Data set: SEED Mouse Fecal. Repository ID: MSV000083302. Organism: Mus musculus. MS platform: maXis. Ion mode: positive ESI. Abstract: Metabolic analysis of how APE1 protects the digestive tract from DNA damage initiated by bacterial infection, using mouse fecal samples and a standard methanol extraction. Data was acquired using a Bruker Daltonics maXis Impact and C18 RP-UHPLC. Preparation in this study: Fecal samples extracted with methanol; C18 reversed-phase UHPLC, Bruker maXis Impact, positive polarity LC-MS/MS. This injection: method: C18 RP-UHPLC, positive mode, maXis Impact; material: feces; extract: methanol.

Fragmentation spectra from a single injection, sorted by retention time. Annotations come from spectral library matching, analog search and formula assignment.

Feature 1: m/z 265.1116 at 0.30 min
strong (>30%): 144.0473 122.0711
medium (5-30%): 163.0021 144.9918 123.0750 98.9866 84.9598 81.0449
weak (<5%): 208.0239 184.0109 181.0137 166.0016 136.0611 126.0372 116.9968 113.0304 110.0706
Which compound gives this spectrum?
Peaks explained: 144.0473 C6H10NOS+, 126.0372 C6H8NS+, 122.0711 C6H8N3+, 81.0449 C4H5N2+. Formula C12H17N4OS, ion [M]+. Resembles Thiamine (Cc1ncc(C[n+]2csc(CCO)c2C)c(N)n1) but not peak for peak; possibly an isomer. Compound class: Organoheterocyclic compounds / Diazines.

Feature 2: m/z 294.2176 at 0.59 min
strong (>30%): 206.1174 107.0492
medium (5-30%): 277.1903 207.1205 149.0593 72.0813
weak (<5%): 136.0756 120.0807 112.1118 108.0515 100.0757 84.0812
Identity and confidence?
Fragments: 277.1903 C16H25N2O2+, 206.1174 C12H16NO2+, 149.0593 C9H9O2+. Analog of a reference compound (NCCCCNCCCNC(=O)C=Cc1ccccc1); mass difference +18.0106, +H2O. (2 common, 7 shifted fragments) Ion formula C16H28N3O2+. The scaffold is a hypothesis.

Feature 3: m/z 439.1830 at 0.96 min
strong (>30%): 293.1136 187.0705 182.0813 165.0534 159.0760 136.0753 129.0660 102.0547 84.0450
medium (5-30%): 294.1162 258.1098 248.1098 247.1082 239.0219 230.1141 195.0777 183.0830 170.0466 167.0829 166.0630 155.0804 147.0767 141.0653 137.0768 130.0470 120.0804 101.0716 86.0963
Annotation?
Fragment formulas: 182.0813 C9H12NO3+, 136.0753 C8H10NO+, 102.0547 C4H8NO2+. Ion C19H27N4O8+, likely [M+H]+ of C19H26N4O8; structure open. Likely class: Polypeptides.
Chance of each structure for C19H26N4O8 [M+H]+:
  0.18 CC(N)C(=O)NCC(=O)NC(CCC(=O)O)C(=O)NC(Cc1ccc(O)cc1)C(=O)O (in silico)
  0.82 other

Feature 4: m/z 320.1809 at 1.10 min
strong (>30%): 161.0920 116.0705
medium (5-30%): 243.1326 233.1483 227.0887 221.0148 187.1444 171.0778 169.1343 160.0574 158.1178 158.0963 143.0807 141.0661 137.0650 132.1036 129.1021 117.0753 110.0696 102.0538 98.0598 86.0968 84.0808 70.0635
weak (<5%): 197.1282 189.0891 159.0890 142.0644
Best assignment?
Main product ions: 227.0887 C11H15O5+, 161.0920 C6H13N2O3+, 143.0807 C6H11N2O2+, 116.0705 C5H10NO2+, 98.0598 C5H8NO+, 86.0968 C5H12N+. Ion C13H26N3O6+, likely [M+H]+ of C13H25N3O6; structure open. Likely class: Carboxylic acids and derivatives.
Chance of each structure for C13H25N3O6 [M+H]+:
  0.10 Ser-Thr-Ile, CCC(C)C(NC(=O)C(NC(=O)C(N)CO)C(C)O)C(=O)O
  0.10 Ser-Thr-Leu, CC(C)CC(NC(=O)C(NC(=O)C(N)CO)C(C)O)C(=O)O
  0.80 other

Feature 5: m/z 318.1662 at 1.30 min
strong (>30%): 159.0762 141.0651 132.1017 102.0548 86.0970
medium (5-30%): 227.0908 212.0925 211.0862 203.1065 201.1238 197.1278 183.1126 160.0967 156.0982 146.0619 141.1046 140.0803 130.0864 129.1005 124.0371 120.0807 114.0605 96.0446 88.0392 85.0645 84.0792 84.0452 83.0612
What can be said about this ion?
Peaks explained: 159.0762 C6H11N2O3+, 132.1017 C6H14NO2+, 102.0548 C4H8NO2+. Ion C13H24N3O6+, likely [M+H]+ of C13H23N3O6; structure open. Likely class: Carboxylic acids and derivatives.
Chance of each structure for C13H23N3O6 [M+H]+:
  0.11 Gly-Glu-Leu, CC(C)CC(NC(=O)C(CCC(=O)O)NC(=O)CN)C(=O)O
  0.08 Gly-Glu-Ile, CCC(C)C(NC(=O)C(CCC(=O)O)NC(=O)CN)C(=O)O
  0.81 other

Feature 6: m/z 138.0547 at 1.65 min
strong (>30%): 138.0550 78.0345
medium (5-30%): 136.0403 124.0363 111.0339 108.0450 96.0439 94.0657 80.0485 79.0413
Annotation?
Fragment formulas: 108.0450 C6H6NO+, 96.0439 C5H6NO+, 94.0657 C6H8N+, 80.0485 C5H6N+, 78.0345 C5H4N+. Level 3: C7H7NO2 | [M+H]+ | Methyl nicotinate or isomer | COC(=O)c1cccnc1. Belongs to Pyridines and derivatives.

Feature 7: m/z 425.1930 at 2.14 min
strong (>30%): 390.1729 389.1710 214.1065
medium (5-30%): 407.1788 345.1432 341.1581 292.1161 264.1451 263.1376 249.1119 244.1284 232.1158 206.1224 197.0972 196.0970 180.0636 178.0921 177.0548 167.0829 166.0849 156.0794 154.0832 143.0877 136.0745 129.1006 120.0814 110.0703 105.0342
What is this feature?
Fragment formulas: 389.1710 C20H25N2O6+, 214.1065 C10H16NO4+. Ion C20H29N2O8+, likely [M+H]+ of C20H28N2O8; structure open. Likely class: Carboxylic acids and derivatives.
Chance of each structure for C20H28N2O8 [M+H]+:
  0.18 O=C(O)C(Cc1ccccc1)NC(=O)C1CCCN1CC(=O)C(O)C(O)C(O)CO (in silico)
  0.06 O=C(O)C(Cc1ccccc1)NC(=O)C1CCCN1CC1(O)OC(CO)C(O)C1O (in silico)
  0.76 other

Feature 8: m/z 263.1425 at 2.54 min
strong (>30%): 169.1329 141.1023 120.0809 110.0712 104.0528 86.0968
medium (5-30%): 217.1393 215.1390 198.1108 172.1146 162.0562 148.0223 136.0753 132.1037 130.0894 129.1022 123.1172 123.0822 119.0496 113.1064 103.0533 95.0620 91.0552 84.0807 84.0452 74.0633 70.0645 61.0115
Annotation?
Fragments: 120.0809 C8H10N+, 104.0528 C4H10NS+. Ion C11H23N2O3S+, likely [M+H]+ of C11H22N2O3S; structure open. Likely class: Carboxylic acids and derivatives.
Chance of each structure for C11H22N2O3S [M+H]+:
  0.36 methionylisoleucine, CCC(C)C(NC(=O)C(N)CCSC)C(=O)O
  0.05 Met-Leu, CSCCC(N)C(=O)NC(CC(C)C)C(=O)O
  0.59 other

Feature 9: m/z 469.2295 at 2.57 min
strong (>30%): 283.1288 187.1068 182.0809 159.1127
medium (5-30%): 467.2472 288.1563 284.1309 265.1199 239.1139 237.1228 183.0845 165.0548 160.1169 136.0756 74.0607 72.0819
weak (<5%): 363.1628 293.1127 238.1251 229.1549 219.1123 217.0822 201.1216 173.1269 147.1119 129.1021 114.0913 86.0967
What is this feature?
Main product ions: 182.0809 C9H12NO3+, 159.1127 C7H15N2O2+. Ion C21H33N4O8+, likely [M+H]+ of C21H32N4O8; structure open. Likely class: Polypeptides.
Chance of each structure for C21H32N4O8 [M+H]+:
  0.19 CC(C)C(NC(=O)C(N)CO)C(=O)NC(C(=O)NC(Cc1ccc(O)cc1)C(=O)O)C(C)O (in silico)
  0.81 other

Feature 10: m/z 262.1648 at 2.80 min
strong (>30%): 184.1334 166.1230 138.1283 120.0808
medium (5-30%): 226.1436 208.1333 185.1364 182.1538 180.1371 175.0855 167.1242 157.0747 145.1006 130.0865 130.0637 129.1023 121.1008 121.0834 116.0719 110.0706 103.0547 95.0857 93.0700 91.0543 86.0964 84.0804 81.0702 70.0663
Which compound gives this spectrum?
Fragments: 184.1334 C10H18NO2+, 166.1230 C10H16NO+, 120.0808 C8H10N+. Ion C12H24NO5+, likely [M+H]+ of C12H23NO5; structure open.

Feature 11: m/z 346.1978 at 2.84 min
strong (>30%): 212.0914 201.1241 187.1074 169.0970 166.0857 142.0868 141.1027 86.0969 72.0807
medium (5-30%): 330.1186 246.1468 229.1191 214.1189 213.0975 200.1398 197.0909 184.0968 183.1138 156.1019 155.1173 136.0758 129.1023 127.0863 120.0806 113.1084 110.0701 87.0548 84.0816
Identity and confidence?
Ion C15H28N3O6+, likely [M+H]+ of C15H27N3O6; structure open.

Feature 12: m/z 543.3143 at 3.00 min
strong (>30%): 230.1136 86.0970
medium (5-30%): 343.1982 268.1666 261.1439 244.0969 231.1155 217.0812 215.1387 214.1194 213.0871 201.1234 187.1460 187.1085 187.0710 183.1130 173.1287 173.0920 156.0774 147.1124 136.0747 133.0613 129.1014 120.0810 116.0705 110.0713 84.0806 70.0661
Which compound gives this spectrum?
Main product ions: 230.1136 C9H16N3O4+, 215.1387 C10H19N2O3+, 201.1234 C9H17N2O3+, 183.1130 C9H15N2O2+, 136.0747 C8H10NO+, 86.0970 C5H12N+. Ion C24H43N6O8+, likely [M+H]+ of C24H42N6O8; structure open.

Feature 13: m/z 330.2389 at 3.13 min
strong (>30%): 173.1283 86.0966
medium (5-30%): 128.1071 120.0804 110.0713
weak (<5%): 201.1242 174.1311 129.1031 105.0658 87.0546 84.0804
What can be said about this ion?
Fragment formulas: 173.1283 C8H17N2O2+, 128.1071 C7H14NO+, 110.0713 C5H8N3+, 86.0966 C5H12N+. Ion C16H32N3O4+, likely [M+H]+ of C16H31N3O4; structure open.

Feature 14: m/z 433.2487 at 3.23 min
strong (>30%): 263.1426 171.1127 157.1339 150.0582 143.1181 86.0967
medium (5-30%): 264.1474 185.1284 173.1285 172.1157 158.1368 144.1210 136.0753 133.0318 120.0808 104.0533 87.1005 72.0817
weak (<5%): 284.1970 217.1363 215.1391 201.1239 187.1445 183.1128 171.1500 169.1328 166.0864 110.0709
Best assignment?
Peaks explained: 171.1127 C8H15N2O2+, 143.1181 C7H15N2O+, 86.0967 C5H12N+. Ion C19H37N4O5S+, likely [M+H]+ of C19H36N4O5S; structure open. Likely class: Polypeptides.

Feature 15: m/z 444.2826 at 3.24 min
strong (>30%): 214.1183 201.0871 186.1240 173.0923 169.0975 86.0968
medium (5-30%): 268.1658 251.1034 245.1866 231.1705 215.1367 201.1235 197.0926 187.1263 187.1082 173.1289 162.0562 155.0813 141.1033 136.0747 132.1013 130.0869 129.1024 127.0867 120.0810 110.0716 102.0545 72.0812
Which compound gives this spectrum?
Ion C20H38N5O6+, likely [M+H]+ of C20H37N5O6; structure open.

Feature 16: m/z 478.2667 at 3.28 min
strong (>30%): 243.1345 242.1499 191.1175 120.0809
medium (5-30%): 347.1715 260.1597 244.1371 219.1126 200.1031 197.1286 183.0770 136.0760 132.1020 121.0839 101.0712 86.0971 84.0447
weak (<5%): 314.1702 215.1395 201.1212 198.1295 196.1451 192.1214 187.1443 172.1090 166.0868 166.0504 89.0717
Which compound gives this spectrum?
Peaks explained: 242.1499 C11H20N3O3+, 191.1175 C11H15N2O+, 120.0809 C8H10N+. Ion C23H36N5O6+, likely [M+H]+ of C23H35N5O6; structure open.
Chance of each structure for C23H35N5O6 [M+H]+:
  0.13 CC(C)CC(NC(=O)C(CCC(N)=O)NC(=O)C(C)NC(=O)C(N)Cc1ccccc1)C(=O)O (in silico)
  0.87 other

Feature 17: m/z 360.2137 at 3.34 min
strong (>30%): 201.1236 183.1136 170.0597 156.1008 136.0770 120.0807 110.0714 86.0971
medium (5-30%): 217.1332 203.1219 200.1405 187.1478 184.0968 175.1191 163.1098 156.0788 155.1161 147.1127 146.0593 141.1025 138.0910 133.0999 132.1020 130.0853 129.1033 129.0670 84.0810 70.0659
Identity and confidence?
Main product ions: 201.1236 C9H17N2O3+, 170.0597 C11H8NO+, 136.0770 C8H10NO+, 120.0807 C8H10N+, 110.0714 C5H8N3+, 86.0971 C5H12N+. Ion C16H30N3O6+, likely [M+H]+ of C16H29N3O6; structure open.

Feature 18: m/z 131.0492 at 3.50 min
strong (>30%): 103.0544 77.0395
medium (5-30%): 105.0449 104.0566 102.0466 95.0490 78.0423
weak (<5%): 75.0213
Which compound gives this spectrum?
Peaks explained: 103.0544 C8H7+, 77.0395 C6H5+. Composition C9H7O+; not identified further.

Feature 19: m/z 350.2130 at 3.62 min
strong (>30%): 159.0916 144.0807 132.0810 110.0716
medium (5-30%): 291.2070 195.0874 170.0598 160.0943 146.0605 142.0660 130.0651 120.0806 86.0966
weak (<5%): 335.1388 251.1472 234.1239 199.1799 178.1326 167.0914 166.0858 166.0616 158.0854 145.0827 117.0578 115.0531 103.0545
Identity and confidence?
Unassigned.

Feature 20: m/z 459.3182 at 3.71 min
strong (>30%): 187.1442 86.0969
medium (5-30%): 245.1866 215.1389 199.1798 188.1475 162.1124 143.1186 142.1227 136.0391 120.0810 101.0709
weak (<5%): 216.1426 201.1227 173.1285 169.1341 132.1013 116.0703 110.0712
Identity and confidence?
Assigned ions: 215.1389 C10H19N2O3+, 187.1442 C9H19N2O2+, 136.0391 C7H6NO2+, 86.0969 C5H12N+. Composition C22H43N4O6+; not identified further.

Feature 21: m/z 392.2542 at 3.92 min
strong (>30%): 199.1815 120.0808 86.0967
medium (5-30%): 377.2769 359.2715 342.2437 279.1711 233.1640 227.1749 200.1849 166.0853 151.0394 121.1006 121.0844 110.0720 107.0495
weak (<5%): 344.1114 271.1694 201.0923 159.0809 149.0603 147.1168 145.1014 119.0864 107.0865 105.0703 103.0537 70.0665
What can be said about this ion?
Fragments: 199.1815 C11H23N2O+, 166.0853 C9H12NO2+, 120.0808 C8H10N+, 86.0967 C5H12N+. Ion C21H34N3O4+, likely [M+H]+ of C21H33N3O4; structure open. Likely class: Polypeptides.

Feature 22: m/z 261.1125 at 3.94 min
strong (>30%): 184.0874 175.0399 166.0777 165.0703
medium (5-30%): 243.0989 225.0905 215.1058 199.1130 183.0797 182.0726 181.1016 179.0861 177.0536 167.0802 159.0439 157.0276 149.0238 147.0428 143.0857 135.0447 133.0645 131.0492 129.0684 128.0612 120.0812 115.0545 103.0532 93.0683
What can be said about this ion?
Peaks explained: 181.1016 C14H13+, 175.0399 C10H7O3+, 165.0703 C13H9+, 159.0439 C10H7O2+, 131.0492 C9H7O+, 103.0532 C8H7+. Precursor ion composition C15H17O4+; no structure assigned.
